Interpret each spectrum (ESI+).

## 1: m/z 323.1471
strong (>30%): 323.1469 [C15H24NaO6+ precursor]
weak (<5%): 81.0701 [C6H9+] 93.0699 [C7H9+] 95.0856 [C7H11+] 99.0441 [C5H7O2+] 105.0336 [C7H5O+] 107.0856 [C8H11+] 109.0650 [C7H9O+] 123.0804 [C8H11O+] 125.0963 [C8H13O+ loss of C7H11NaO5] 135.0806 [C9H11O+ loss of C6H13NaO5] 141.0913 [C8H13O2+ loss of C7H11NaO4] 149.0599 [C9H9O2+ loss of C6H15NaO4] 153.0910 [C9H13O2+ loss of C6H11NaO4]
-> Ion formula C15H24NaO6+; adduct and structure open. This ion alone may not settle the call. Estimated probability 0.96. It comes off at 2.5 min.

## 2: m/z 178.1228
strong (>30%): 119.0492 [C8H7O+ loss of C3H9N] 178.1227 [C11H16NO+ precursor]
medium (5-30%): 58.0657 [C3H8N+ loss of C8H8O] 73.0287 91.0543 [C7H7+ loss of C4H9NO]
weak (<5%): 59.0735 89.0596 105.0337 [C7H5O+ loss of C4H11N] 105.0701 120.0526 133.1013 [C10H13+ loss of CH3NO] 147.0443 149.0124 161.0599
-> Ion formula C11H16NO+; adduct and structure open. Estimated probability 1.00. It comes off at 2.7 min.
Chance of each structure for C11H16NO [M]+: (2-formylphenyl)methyl-trimethylazanium, C[N+](C)(C)Cc1ccccc1C=O 0.16 | trimethyl(phenacyl)azanium, C[N+](C)(C)CC(=O)c1ccccc1 0.09 | (3-formylphenyl)methyl-trimethylazanium, C[N+](C)(C)Cc1cccc(C=O)c1 0.06 | none of these 0.69

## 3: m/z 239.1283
strong (>30%): 105.0335 [C7H5O+ loss of C6H14O3] 163.0754 [C10H11O2+ loss of C3H8O2]
medium (5-30%): 106.0368 164.0788
weak (<5%): 59.0496 91.0543 95.0491
-> Likely formula C13H18O4 ([M+H]+, ion C13H19O4+). Likely class: Benzene and substituted derivatives. Estimated probability 0.96. It comes off at 2.9 min.

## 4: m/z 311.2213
strong (>30%): 71.0495 [C4H7O+] 105.0336 [C7H5O+] 105.0699 [C8H9+] 107.0856 [C8H11+] 123.0804 [C8H11O+ loss of C10H20O3] 125.0961 [C8H13O+ loss of C10H18O3] 127.1118 [C8H15O+ loss of C10H16O3] 131.0339 [C5H7O4+ loss of C13H24] 155.1068 [C9H15O2+ loss of C9H16O2] 175.1482 [C13H19+ loss of C5H12O4] 189.1273 193.1588 [C13H21O+ loss of C5H10O3] 211.1693 [C13H23O2+ loss of C5H8O2] 275.2002 [C18H27O2+ loss of 2 H2O]
-> Ion formula C18H31O4+; adduct and structure open. Estimated probability 1.00. It comes off at 2.7 min.

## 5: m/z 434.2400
strong (>30%): 123.0805 [C8H11O+] 213.1123 [C11H17O4+] 399.2013 [C20H31O8+ loss of H2O + NH3]
medium (5-30%): 81.0701 [C6H9+] 83.0857 [C6H11+] 95.0856 [C7H11+] 111.0805 [C7H11O+] 157.0861 [C8H13O3+] 175.0969 [C8H15O4+] 187.0966 [C9H15O4+] 214.1158 231.1227 [C11H19O5+] 243.1226 [C12H19O5+ loss of C8H17NO4] 400.2045
-> Likely formula C20H32O9 ([M+NH4]+, ion C20H36NO9+). Estimated probability 0.99. It comes off at 2.8 min.

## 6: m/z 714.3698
strong (>30%): 126.0550 [C6H8NO2+] 138.0550 [C7H8NO2+] 144.0657 [C6H10NO3+] 186.0762 [C8H12NO4+] 204.0869 [C8H14NO5+]
medium (5-30%): 60.0449 [C2H6NO+] 84.0448 [C4H6NO+] 89.0599 [C4H9O2+] 96.0445 [C5H6NO+] 98.0603 [C5H8NO+] 168.0656 [C8H10NO3+] 205.0901
weak (<5%): 97.0285 127.0588
-> Ion formula C35H56NO14+; adduct and structure open. Likely class: Steroids and steroid derivatives. Estimated probability 0.93. It comes off at 2.9 min.

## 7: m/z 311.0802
strong (>30%): 156.0114 [C6H6NO2S+ loss of C6H9N3O2] 156.0769 [C6H10N3O2+ loss of C6H5NO2S] 311.0802 [C12H15N4O4S+ precursor]
medium (5-30%): 92.0495 [C6H6N+] 108.0444 [C6H6NO+] 218.0231 [C6H8N3O4S+ loss of C6H7N] 245.1032 [C12H13N4O2+ loss of H2O2S]
weak (<5%): 154.0612 [C6H8N3O2+ loss of C6H7NO2S] 155.0690 157.0149 157.0810 173.0583 230.0798 246.1067
-> Neutral formula C12H14N4O4S ([M+H]+); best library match Sulfadimethoxine, SMILES COc1cc(NS(=O)(=O)c2ccc(N)cc2)nc(OC)n1. The spectrum does not separate it from Sulfadoxine (COc1ncnc(NS(=O)(=O)c2ccc(N)cc2)c1OC). Compound class: Benzenoids > Benzene and substituted derivatives. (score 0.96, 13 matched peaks). It comes off at 2.6 min.

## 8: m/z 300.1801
strong (>30%): 85.0286 [C4H5O2+] 99.0441 [C5H7O2+] 149.0599 [C9H9O2+ loss of C6H17NO3] 183.1017 [C10H15O3+ loss of C5H11NO2] 205.1223 [C13H17O2+ loss of C2H9NO3] 223.1332 [C13H19O3+ loss of C2H7NO2] 247.1328 [C15H19O3+ loss of 2 H2O + NH3] 265.1432 [C15H21O4+ loss of H2O + NH3] 283.1528 [C15H23O5+ loss of NH3]
medium (5-30%): 101.0598 [C5H9O2+ loss of C10H17NO3] 137.0961 [C9H13O+ loss of C6H13NO4] 163.1120 [C11H15O+ loss of C4H11NO4] 227.1283 [C12H19O4+ loss of C3H7NO] 266.1468
-> Level 3: CAR 8:2;O | C15H25NO5 | [M+H]+. It comes off at 2.6 min.

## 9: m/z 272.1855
strong (>30%): 81.0702 [C6H9+ loss of C8H17NO4] 93.0698 [C7H9+ loss of C7H17NO4] 95.0857 [C7H11+ loss of C7H15NO4] 97.0648 [C6H9O+ loss of C8H17NO3] 99.0441 [C5H7O2+ loss of C9H19NO2] 107.0858 [C8H11+ loss of C6H15NO4] 109.1013 [C8H13+ loss of C6H13NO4] 111.0809 [C7H11O+ loss of C7H15NO3] 113.0601 [C6H9O2+ loss of C8H17NO2] 119.0857 [C9H11+ loss of C5H15NO4] 133.1013 [C10H13+ loss of C4H13NO4] 149.0600 [C9H9O2+ loss of C5H17NO2] 227.1269 [C12H19O4+ loss of C2H7N] 237.1485 [C14H21O3+ loss of H2O + NH3]
-> Ion formula C14H26NO4+; adduct and structure open. Estimated probability 0.91. It comes off at 2.7 min.

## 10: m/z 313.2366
strong (>30%): 67.0546 [C5H7+] 69.0703 [C5H9+] 81.0701 [C6H9+] 83.0857 [C6H11+] 93.0700 [C7H9+] 95.0856 [C7H11+] 107.0856 [C8H11+] 109.1013 [C8H13+] 121.1013 [C9H13+ loss of C9H20O4] 125.0962 [C8H13O+ loss of C10H20O3] 149.0599 149.1327 [C11H17+ loss of C7H16O4] 277.2159 [C18H29O2+ loss of 2 H2O] 295.2260 [C18H31O3+ loss of H2O]
-> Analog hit: FA 18:2;O | [M+H]+ | delta +15.9949 | +O. Likely C18H32O4, observed as [M+H]+. Suggests an extra oxygen (hydroxylated or oxidized form). The link is tentative. It comes off at 2.9 min.

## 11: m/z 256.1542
strong (>30%): 105.0336 [C7H5O+ loss of C6H17NO3] 163.0755 [C10H11O2+ loss of C3H11NO2]
medium (5-30%): 164.0789
weak (<5%): 59.0497 106.0369 191.0590 239.1281
-> Likely formula C13H18O4 ([M+NH4]+, ion C13H22NO4+). Likely class: Benzene and substituted derivatives. Estimated probability 0.99. It comes off at 2.9 min.
Chance of each structure for C13H18O4 [M+NH4]+: 1-(1-hydroxypropan-2-yloxy)propan-2-yl benzoate, CC(CO)OCC(C)OC(=O)c1ccccc1 0.13 | 1-(2-hydroxypropoxy)propan-2-yl benzoate, CC(O)COCC(C)OC(=O)c1ccccc1 0.10 | 2-(2-hydroxypropoxy)propyl benzoate, CC(O)COC(C)COC(=O)c1ccccc1 0.08 | 2-(1-hydroxypropan-2-yloxy)propyl benzoate, CC(CO)OC(C)COC(=O)c1ccccc1 0.05 | none of these 0.64

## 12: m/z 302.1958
strong (>30%): 209.1175 [C12H17O3+ loss of C3H11NO2] 249.1487 [C15H21O3+ loss of 2 H2O + NH3] 267.1591 [C15H23O4+ loss of H2O + NH3]
medium (5-30%): 85.0286 [C4H5O2+] 99.0442 [C5H7O2+] 123.0805 [C8H11O+ loss of C7H17NO4] 149.0964 [C10H13O+ loss of C5H15NO4] 167.1069 [C10H15O2+ loss of C5H13NO3] 189.1275 [C13H17O+ loss of C2H11NO4] 191.1069 [C12H15O2+ loss of C3H13NO3] 210.1210 231.1382 [C15H19O2+ loss of H9NO3] 250.1522 268.1624
-> Likely formula C15H24O5 ([M+NH4]+, ion C15H28NO5+). Estimated probability 0.99. It comes off at 2.3 min.

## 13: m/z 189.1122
strong (>30%): 97.1014 [C7H13+ loss of C2H4O4] 125.0963 [C8H13O+ loss of CH2O2 + H2O] 189.1124 [C9H17O4+ precursor]
medium (5-30%): 55.0548 [C4H7+ loss of C5H10O4] 67.0547 [C5H7+ loss of C4H10O4] 69.0339 [C4H5O+ loss of C5H12O3] 81.0702 [C6H9+ loss of C3H8O4] 83.0858 [C6H11+ loss of C3H6O4] 98.1047 107.0857 [C8H11+ loss of CH6O4] 126.0996 135.0806 [C9H11O+ loss of 3 H2O] 153.0912 [C9H13O2+ loss of 2 H2O] 171.1019 [C9H15O3+ loss of H2O]
-> Likely formula C9H16O4 ([M+H]+, ion C9H17O4+). Likely class: Fatty Acyls. Estimated probability 0.98. It comes off at 2.3 min.
Chance of each structure for C9H16O4 [M+H]+: Azelaic acid, O=C(O)CCCCCCCC(=O)O 0.26 | 3-ethylheptanedioic acid, CCC(CCCC(=O)O)CC(=O)O 0.03 | 3,4-dimethylheptanedioic acid, CC(CCC(=O)O)C(C)CC(=O)O 0.03 | none of these 0.68

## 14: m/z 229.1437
strong (>30%): 147.1169 [C11H15+ loss of CH6O4] 165.1276 [C11H17O+ loss of CH2O2 + H2O] 229.1436 [C12H21O4+ precursor]
medium (5-30%): 67.0546 [C5H7+ loss of C7H14O4] 81.0701 [C6H9+ loss of C6H12O4] 105.0700 [C8H9+ loss of C4H12O4] 109.1013 [C8H13+ loss of C4H8O4] 119.0856 [C9H11+ loss of C3H10O4] 121.1012 [C9H13+ loss of C3H8O4] 123.1170 [C9H15+ loss of C3H6O4] 148.1202 157.1014 [C12H13+ loss of H8O4] 175.1120 [C12H15O+ loss of 3 H2O] 195.1381
-> C12H20O4, [M+H]+: FA 12:2;O2 or an isomer (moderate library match). The places of the oxygens and of any double bond are not determined. Compound class: fatty acid. It comes off at 2.8 min.

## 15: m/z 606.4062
strong (>30%): 89.0599 [C4H9O2+] 133.0860 [C6H13O3+]
medium (5-30%): 59.0496 [C3H7O+] 69.0703 [C5H9+] 73.0652 [C4H9O+] 87.0443 [C4H7O2+] 87.0806 [C5H11O+] 103.0754 [C5H11O2+] 117.0911 [C6H13O2+] 131.1068 [C7H15O2+] 175.1330 [C9H19O3+] 177.1125 [C8H17O4+]
weak (<5%): 90.0631 131.0701
-> Likely formula C27H56O13 ([M+NH4]+, ion C27H60NO13+). Likely class: Organooxygen compounds. Estimated probability 0.99. It comes off at 2.6 min.
Chance of each structure for C27H56O13 [M+NH4]+: CCCOCCOCCOCCOCCOCCOCCOCCOCCOCCOCCOCCOCCO 0.28 | CC(C)OCCOCCOCCOCCOCCOCCOCCOCCOCCOCCOCCOCCO 0.24 | none of these 0.48

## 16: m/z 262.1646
strong (>30%): 163.1119 [C11H15O+ loss of CH9NO4] 181.1225 [C11H17O2+ loss of CH7NO3] 191.1068 [C12H15O2+ loss of H9NO3] 227.1281 [C12H19O4+ loss of H2O + NH3]
medium (5-30%): 67.0546 [C5H7+ loss of C7H17NO5] 109.1013 [C8H13+ loss of C4H11NO5] 111.0442 [C6H7O2+ loss of C6H17NO3] 135.1169 [C10H15+ loss of C2H9NO5] 153.1275 [C10H17O+ loss of C2H7NO4] 173.0964 [C12H13O+ loss of H11NO4] 182.1258 192.1101 209.1173 [C12H17O3+ loss of 2 H2O + NH3] 228.1314
-> Likely formula C12H20O5 ([M+NH4]+, ion C12H24NO5+). Estimated probability 0.99. It comes off at 2.5 min.
Chance of each structure for C12H20O5 [M+NH4]+: 4-Oxododecanedioic acid, O=C(O)CCCCCCCC(=O)CCC(=O)O 0.30 | 6-Oxododecanedioic acid, O=C(O)CCCCCC(=O)CCCCC(=O)O 0.04 | none of these 0.66

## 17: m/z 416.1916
strong (>30%): 149.0599 [C9H9O2+]
medium (5-30%): 89.0598 [C4H9O2+] 99.0441 [C5H7O2+] 105.0335 [C7H5O+] 145.0496 [C6H9O4+] 150.0632 189.0758 [C8H13O5+] 193.0860 [C11H13O3+] 233.1021 [C10H17O6+ loss of C9H13NO3]
weak (<5%): 101.0234 194.0891 293.1014 337.1279
-> Likely formula C19H26O9 ([M+NH4]+, ion C19H30NO9+). Likely class: Benzene and substituted derivatives. Estimated probability 0.99. It comes off at 2.9 min.
Chance of each structure for C19H26O9 [M+NH4]+: O=C(CCC(=O)OCCOCCOC(=O)c1ccccc1)OCCOCCO (in silico) 0.21 | none of these 0.79

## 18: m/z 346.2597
strong (>30%): 127.1118 [C8H15O+] 155.1068 [C9H15O2+ loss of C9H21NO3] 193.1589 211.1694 [C13H23O2+ loss of C5H13NO3] 275.2002 [C18H27O2+ loss of H9NO3] 293.2107 [C18H29O3+ loss of 2 H2O + NH3] 311.2210 [C18H31O4+ loss of H2O + NH3]
medium (5-30%): 105.0699 [C8H9+] 107.0856 [C8H11+] 109.1013 [C8H13+] 123.0805 [C8H11O+] 125.0962 [C8H13O+] 175.1483 [C13H19+ loss of C5H17NO5] 312.2245
-> Likely formula C18H32O5 ([M+NH4]+, ion C18H36NO5+). Estimated probability 0.92. It comes off at 2.8 min.

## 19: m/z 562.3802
strong (>30%): 89.0598 [C4H9O2+] 133.0860 [C6H13O3+]
medium (5-30%): 69.0702 [C5H9+] 73.0651 [C4H9O+] 87.0442 [C4H7O2+] 87.0806 [C5H11O+] 117.0910 [C6H13O2+] 131.1068 [C7H15O2+] 175.1330 [C9H19O3+] 177.1123 [C8H17O4+]
weak (<5%): 59.0496 [C3H7O+] 90.0631 103.0754 447.3469
-> Likely formula C25H52O12 ([M+NH4]+, ion C25H56NO12+). Likely class: Organooxygen compounds. Estimated probability 0.99. It comes off at 2.6 min.
Chance of each structure for C25H52O12 [M+NH4]+: CCCOCCOCCOCCOCCOCCOCCOCCOCCOCCOCCOCCO 0.43 | CC(C)OCCOCCOCCOCCOCCOCCOCCOCCOCCOCCOCCO 0.24 | none of these 0.33

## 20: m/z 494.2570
strong (>30%): 126.0220 [C2H8NO3S+] 209.1327 [C16H17+]
medium (5-30%): 89.0598 117.0699 [C9H9+] 119.0858 [C9H11+] 131.0858 [C10H11+] 173.0963 [C12H13O+] 177.0911 197.1324 [C15H17+] 210.1359 333.2210 [C24H29O+ loss of C2H11NO5S] 334.2245 351.2323 [C24H31O2+ loss of C2H9NO4S] 476.2461 [C26H38NO5S+ loss of H2O]
-> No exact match. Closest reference: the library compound, CC(CCC(=O)NCCS(=O)(=O)O)C1CCC2C3C=CC4CC(=O)CCC4(C)C3CC(O)C12C ([M+H]+ 496.2727), shifted by -2.0157 (-H2). So [M+H]+ of C26H39NO6S. The scaffold is a hypothesis. It comes off at 2.8 min.

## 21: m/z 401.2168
strong (>30%): 83.0858 [C6H11+] 97.1013 [C7H13+] 111.0806 [C7H11O+] 125.0962 [C8H13O+] 175.0968 [C8H15O4+] 189.1123 [C9H17O4+] 227.1281 [C12H19O4+ loss of C8H14O4] 401.2173 [C20H33O8+ precursor]
medium (5-30%): 55.0548 [C4H7+] 69.0703 [C5H9+] 107.0857 [C8H11+] 149.0599 [C9H9O2+] 157.0862 [C8H13O3+] 213.1124 [C11H17O4+ loss of C9H16O4]
-> Best ion formula, uncertain: C20H33O8+. Estimated probability 0.70. It comes off at 2.9 min.

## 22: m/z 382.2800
strong (>30%): 59.0497 [C3H7O+] 115.0755 [C6H11O2+]
medium (5-30%): 57.0341 [C3H5O+] 69.0702 [C5H9+] 95.0853 [C7H11+] 97.0650 [C6H9O+] 99.0441 [C5H7O2+] 105.0339 [C7H5O+] 116.0788 117.0911 [C6H13O2+] 123.0417 125.0956 [C8H13O+] 149.0600 [C9H9O2+] 175.1341
-> Likely formula C18H36O7 ([M+NH4]+, ion C18H40NO7+). Likely class: Organooxygen compounds. Estimated probability 0.94. It comes off at 2.7 min.

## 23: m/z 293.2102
strong (>30%): 81.0702 [C6H9+] 93.0700 [C7H9+] 95.0491 [C6H7O+ loss of C12H22O2] 95.0856 [C7H11+ loss of C11H18O3] 99.0441 [C5H7O2+ loss of C13H22O] 107.0856 [C8H11+ loss of C10H18O3] 109.0649 [C7H9O+ loss of C11H20O2] 119.0855 [C9H11+ loss of C9H18O3] 123.0804 [C8H11O+ loss of C10H18O2] 149.0959 [C10H13O+ loss of C8H16O2] 151.1120 [C10H15O+ loss of C8H14O2] 177.1275 [C12H17O+ loss of C6H12O2] 275.2003 [C18H27O2+ loss of H2O] 293.2109 [C18H29O3+ precursor]
-> Ion formula C18H29O3+; adduct and structure open. Estimated probability 1.00. It comes off at 2.9 min.

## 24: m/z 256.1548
strong (>30%): 105.0337 [C7H5O+ loss of C6H17NO3] 121.0286 [C7H5O2+ loss of C6H17NO2] 149.0599 179.0706 [C10H11O3+ loss of C3H11NO]
medium (5-30%): 89.0599 [C4H9O2+ loss of C9H13NO2] 95.0493 [C6H7O+ loss of C7H15NO3] 95.0857 [C7H11+ loss of C6H11NO4] 99.0441 [C5H7O2+ loss of C8H15NO2] 106.0371 133.1013 [C10H13+ loss of C3H9NO4] 141.0912 [C8H13O2+ loss of C5H9NO2] 179.1067 [C11H15O2+ loss of C2H7NO2] 221.1177 [C13H17O3+ loss of H2O + NH3] 239.1277 [C13H19O4+ loss of NH3]
-> Likely formula C13H18O4 ([M+NH4]+, ion C13H22NO4+). Estimated probability 0.96. It comes off at 2.5 min.

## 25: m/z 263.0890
strong (>30%): 231.0629 [C11H12NaO4+ loss of CH4O] 263.0889 [C12H16NaO5+ precursor]
medium (5-30%): 87.0442 [C4H7O2+ loss of C8H9NaO3] 99.0442 [C5H7O2+ loss of C7H9NaO3] 232.0663
weak (<5%): 89.0232 95.0853 97.0281 127.1113 135.0796 167.0938 175.0965 176.1064 245.1538
-> Likely formula C12H16O5 ([M+Na]+, ion C12H16NaO5+). Estimated probability 0.97. It comes off at 2.6 min.

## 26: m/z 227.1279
strong (>30%): 95.0856 [C7H11+ loss of C5H8O4] 135.1168 [C10H15+ loss of C2H4O4] 163.1118 [C11H15O+ loss of CH2O2 + H2O] 227.1280 [C12H19O4+ precursor]
medium (5-30%): 79.0545 [C6H7+ loss of C6H12O4] 81.0701 [C6H9+ loss of C6H10O4] 93.0700 [C7H9+ loss of C5H10O4] 107.0856 [C8H11+ loss of C4H8O4] 119.0855 [C9H11+ loss of C3H8O4] 121.1012 [C9H13+ loss of C3H6O4] 145.1012 [C11H13+ loss of CH6O4] 149.0599 164.1152 181.1224 [C11H17O2+ loss of CH2O2]
-> Level 3: related to the [M+H]+ ion of Dodecanedioic acid, O=C(O)CCCCCCCCCCC(=O)O, with -H4 (-4.0313 Da). So [M+H]+ of C12H18O4. The formula is firmer than the structure. It comes off at 2.7 min.

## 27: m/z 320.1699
strong (>30%): 123.0805 [C8H11O+ loss of C6H15NO6] 183.1017 [C10H15O3+ loss of C4H11NO4]
medium (5-30%): 79.0545 [C6H7+] 81.0701 [C6H9+] 95.0856 [C7H11+] 124.0838
weak (<5%): 59.0497 93.0699 105.0699 109.1013 141.0911 184.1050 187.0751 283.2416
-> Likely formula C14H22O7 ([M+NH4]+, ion C14H26NO7+). Estimated probability 1.00. It comes off at 2.6 min.
Chance of each structure for C14H22O7 [M+NH4]+: (3,4-diacetyloxy-5,6-dimethyloxan-2-yl)methyl acetate, CC(=O)OCC1OC(C)C(C)C(OC(C)=O)C1OC(C)=O 0.10 | CC(=O)OCC1OC(C)C(OC(C)=O)C(OC(C)=O)C1C 0.03 | none of these 0.87

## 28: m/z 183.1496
strong (>30%): 72.0812 [C4H10N+ loss of C6H9NO]
medium (5-30%): 57.0705 [C4H9+ loss of C6H10N2O] 100.0758 [C5H10NO+ loss of C5H9N] 113.9639 156.1386 [C9H18NO+ loss of HCN]
weak (<5%): 73.0845 85.0650 95.0857 123.0806 131.9744 141.9588 159.9695 165.0913 183.1502 [C10H19N2O+ precursor]
-> Ion formula C10H19N2O+; adduct and structure open. Estimated probability 1.00. It comes off at 2.5 min.

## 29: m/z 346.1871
strong (>30%): 131.0856 [C10H11+] 149.0963 [C10H13O+ loss of C6H15NO6]
medium (5-30%): 67.0546 [C5H7+] 79.0545 [C6H7+] 91.0543 [C7H7+] 93.0700 [C7H9+] 95.0492 [C6H7O+] 105.0700 [C8H9+] 107.0856 [C8H11+] 132.0890 149.0601 [C9H9O2+ loss of C7H19NO5] 150.0997 209.1174 [C12H17O3+ loss of C4H11NO4] 269.1380 [C14H21O5+ loss of C2H7NO2]
-> Likely formula C16H24O7 ([M+NH4]+, ion C16H28NO7+). Estimated probability 1.00. It comes off at 2.8 min.

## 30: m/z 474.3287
strong (>30%): 89.0599 [C4H9O2+] 133.0861 [C6H13O3+]
medium (5-30%): 69.0703 73.0652 [C4H9O+] 87.0443 [C4H7O2+] 87.0807 [C5H11O+] 117.0912 131.1069 [C7H15O2+] 149.0600 175.1332 [C9H19O3+] 177.1124 [C8H17O4+] 457.3015 [C21H45O10+ loss of NH3]
weak (<5%): 59.0497 90.0632
-> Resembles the [M+NH4]+ spectrum of undecaethylene glycol (OCCOCCOCCOCCOCCOCCOCCOCCOCCOCCOCCO, m/z 520.3328); the precursor differs by -CH2O2. That gives C21H44O10 ([M+NH4]+). The formula is firmer than the structure. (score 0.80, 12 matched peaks). It comes off at 2.5 min.

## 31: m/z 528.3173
strong (>30%): 281.2261 [C21H29+] 299.2365 [C21H31O+]
medium (5-30%): 85.0650 [C5H9O+] 111.0805 [C7H11O+] 141.0183 [C6H5O4+] 147.1169 [C11H15+] 253.1951 [C19H25+] 255.2108 [C19H27+] 257.2267 [C19H29+] 282.2295 300.2399 317.2476 [C21H33O2+] 335.2580 [C21H35O3+ loss of C6H11NO6] 336.2617
-> Likely formula C27H42O9 ([M+NH4]+, ion C27H46NO9+). Likely class: Steroids and steroid derivatives. Estimated probability 0.95. It comes off at 2.9 min.

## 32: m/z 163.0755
strong (>30%): 105.0336 [C7H5O+ loss of C3H6O] 145.0649 [C10H9O+ loss of H2O] 163.0755 [C10H11O2+ precursor]
medium (5-30%): 100.0245 106.0369 117.0700 [C9H9+ loss of CH2O2] 119.0492 [C8H7O+ loss of C2H4O] 139.9822
weak (<5%): 91.0544 93.0700 107.0855 116.9661 145.1016 146.0683
-> Ion formula C10H11O2+; adduct and structure open. Possibly formed in the source. Estimated probability 1.00. It comes off at 2.7 min.

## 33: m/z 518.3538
strong (>30%): 89.0598 [C4H9O2+] 133.0860 [C6H13O3+]
medium (5-30%): 59.0497 [C3H7O+] 69.0703 [C5H9+] 73.0287 [C3H5O2+] 73.0651 [C4H9O+] 87.0442 [C4H7O2+] 87.0806 [C5H11O+] 103.0754 [C5H11O2+] 117.0911 [C6H13O2+] 131.1067 [C7H15O2+] 175.1333 [C9H19O3+] 177.1123 [C8H17O4+]
weak (<5%): 211.1694 [C13H23O2+]
-> Likely formula C23H48O11 ([M+NH4]+, ion C23H52NO11+). Likely class: Organooxygen compounds. Estimated probability 0.92. It comes off at 2.5 min.

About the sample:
Sample origin: Homo sapiens
MS platform: Q Exactive
Extract: ethanol-water (9:1)
Material: feces
Time: day 6
Method: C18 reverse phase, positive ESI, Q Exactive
Keywords: SEED, untargeted metabolomics, fecal
